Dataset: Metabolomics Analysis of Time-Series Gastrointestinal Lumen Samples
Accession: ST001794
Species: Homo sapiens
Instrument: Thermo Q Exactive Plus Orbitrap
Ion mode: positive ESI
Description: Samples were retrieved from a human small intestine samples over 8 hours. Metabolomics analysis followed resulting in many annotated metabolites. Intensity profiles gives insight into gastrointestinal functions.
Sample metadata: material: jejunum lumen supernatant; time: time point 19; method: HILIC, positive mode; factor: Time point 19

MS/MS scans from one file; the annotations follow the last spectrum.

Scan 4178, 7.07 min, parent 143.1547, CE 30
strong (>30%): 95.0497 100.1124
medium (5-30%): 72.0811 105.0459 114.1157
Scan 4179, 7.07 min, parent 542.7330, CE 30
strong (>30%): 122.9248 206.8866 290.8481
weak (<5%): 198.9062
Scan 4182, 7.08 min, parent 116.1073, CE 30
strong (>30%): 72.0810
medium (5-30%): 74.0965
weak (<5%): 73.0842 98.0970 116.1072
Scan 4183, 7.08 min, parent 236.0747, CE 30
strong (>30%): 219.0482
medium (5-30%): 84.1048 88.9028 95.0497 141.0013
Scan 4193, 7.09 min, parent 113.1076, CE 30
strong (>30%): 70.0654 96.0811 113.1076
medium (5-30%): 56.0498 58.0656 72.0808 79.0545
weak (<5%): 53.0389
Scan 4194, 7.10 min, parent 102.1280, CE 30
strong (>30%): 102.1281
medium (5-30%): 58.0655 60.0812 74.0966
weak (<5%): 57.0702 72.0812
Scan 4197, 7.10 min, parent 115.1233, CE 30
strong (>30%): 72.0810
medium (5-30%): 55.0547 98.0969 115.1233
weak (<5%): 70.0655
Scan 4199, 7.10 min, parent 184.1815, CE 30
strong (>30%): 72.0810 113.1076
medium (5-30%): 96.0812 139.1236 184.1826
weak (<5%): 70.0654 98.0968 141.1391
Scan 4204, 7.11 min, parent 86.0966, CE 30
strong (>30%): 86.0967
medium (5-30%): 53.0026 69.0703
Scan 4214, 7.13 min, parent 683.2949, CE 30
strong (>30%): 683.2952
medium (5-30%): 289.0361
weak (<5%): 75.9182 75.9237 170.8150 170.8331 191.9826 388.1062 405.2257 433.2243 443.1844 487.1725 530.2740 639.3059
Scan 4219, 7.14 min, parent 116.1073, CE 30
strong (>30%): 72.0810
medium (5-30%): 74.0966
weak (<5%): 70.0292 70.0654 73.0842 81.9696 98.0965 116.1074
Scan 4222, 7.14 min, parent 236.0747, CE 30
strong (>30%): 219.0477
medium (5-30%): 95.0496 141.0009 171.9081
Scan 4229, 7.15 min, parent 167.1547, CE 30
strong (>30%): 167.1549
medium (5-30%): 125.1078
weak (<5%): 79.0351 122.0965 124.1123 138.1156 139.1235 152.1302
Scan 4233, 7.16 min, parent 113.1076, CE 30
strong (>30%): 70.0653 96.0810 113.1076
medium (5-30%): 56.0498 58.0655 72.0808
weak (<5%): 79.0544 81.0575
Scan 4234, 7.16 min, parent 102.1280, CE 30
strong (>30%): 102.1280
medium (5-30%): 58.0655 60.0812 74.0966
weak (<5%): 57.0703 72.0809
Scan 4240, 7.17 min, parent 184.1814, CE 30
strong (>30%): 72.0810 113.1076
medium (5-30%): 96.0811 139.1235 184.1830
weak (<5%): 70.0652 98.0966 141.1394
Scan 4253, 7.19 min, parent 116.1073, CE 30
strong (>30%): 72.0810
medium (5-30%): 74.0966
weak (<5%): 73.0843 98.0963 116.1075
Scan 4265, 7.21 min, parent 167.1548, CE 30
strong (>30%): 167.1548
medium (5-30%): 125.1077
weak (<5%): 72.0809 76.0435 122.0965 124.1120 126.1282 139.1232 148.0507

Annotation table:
4178 (143.1547): Composition C8H19N2+; not identified further.
4179 (542.7330): Not annotated.
4182 (116.1073): Composition C6H14NO+; not identified further.
4183 (236.0747): Diphenylsulfone, O=S(=O)(c1ccccc1)c1ccccc1; C12H10O2S, [M+NH4]+. No standard was run. Class: Benzene and substituted derivatives.
Chance of each structure for C12H10O2S [M+NH4]+: Diphenylsulfone, O=S(=O)(c1ccccc1)c1ccccc1 (95%); other (5%)
4193 (113.1076): Assigned ions: 96.0811 C6H10N+, 70.0654 C4H8N+. Composition C6H13N2+; not identified further.
4194 (102.1280): Peaks explained: 74.0966 C4H12N+, 72.0812 C4H10N+, 60.0812 C3H10N+, 58.0655 C3H8N+, 57.0702 C4H9+. Composition C6H16N+; not identified further.
4197 (115.1233): C6H15N2+; most likely C6H14N2 as [M+H]+. No structure assigned.
Chance of each structure for C6H14N2 [M+H]+: 2,4,5-trimethylimidazolidine, CC1NC(C)C(C)N1 (4%); 2-methyl-1,3-diazepane, CC1NCCCCN1 (4%); N'-ethenylbutane-1,4-diamine, C=CNCCCCN (4%); 2-(aziridin-1-yl)-2-methylpropan-1-amine, CC(C)(CN)N1CC1 (3%); other (85%)
4199 (184.1815): Composition C10H22N3+; not identified further.
4204 (86.0966): Composition C5H12N+; not identified further. Possibly formed in the source.
4214 (683.2949): No annotation.
4219 (116.1073): Main product ions: 74.0966 C4H12N+, 72.0810 C4H10N+. Composition C6H14NO+; not identified further.
4222 (236.0747): Peaks explained: 219.0477 C12H11O2S+, 141.0009 C6H5O2S+, 95.0496 C6H7O+. Diphenylsulfone, O=S(=O)(c1ccccc1)c1ccccc1; C12H10O2S, [M+NH4]+. No standard was run.
Chance of each structure for C12H10O2S [M+NH4]+: Diphenylsulfone, O=S(=O)(c1ccccc1)c1ccccc1 (95%); other (5%)
4229 (167.1547): Composition C10H19N2+; not identified further.
4233 (113.1076): Assigned ions: 96.0810 C6H10N+, 70.0653 C4H8N+. Composition C6H13N2+; not identified further.
4234 (102.1280): Composition C6H16N+; not identified further.
4240 (184.1814): Fragments: 139.1235 C8H15N2+, 113.1076 C6H13N2+, 96.0811 C6H10N+, 72.0810 C4H10N+. Composition C10H22N3+; not identified further.
4253 (116.1073): Composition C6H14NO+; not identified further.
4265 (167.1548): Main product ions: 139.1232 C8H15N2+, 125.1077 C7H13N2+, 124.1120 C8H14N+, 122.0965 C8H12N+. Composition C10H19N2+; not identified further.
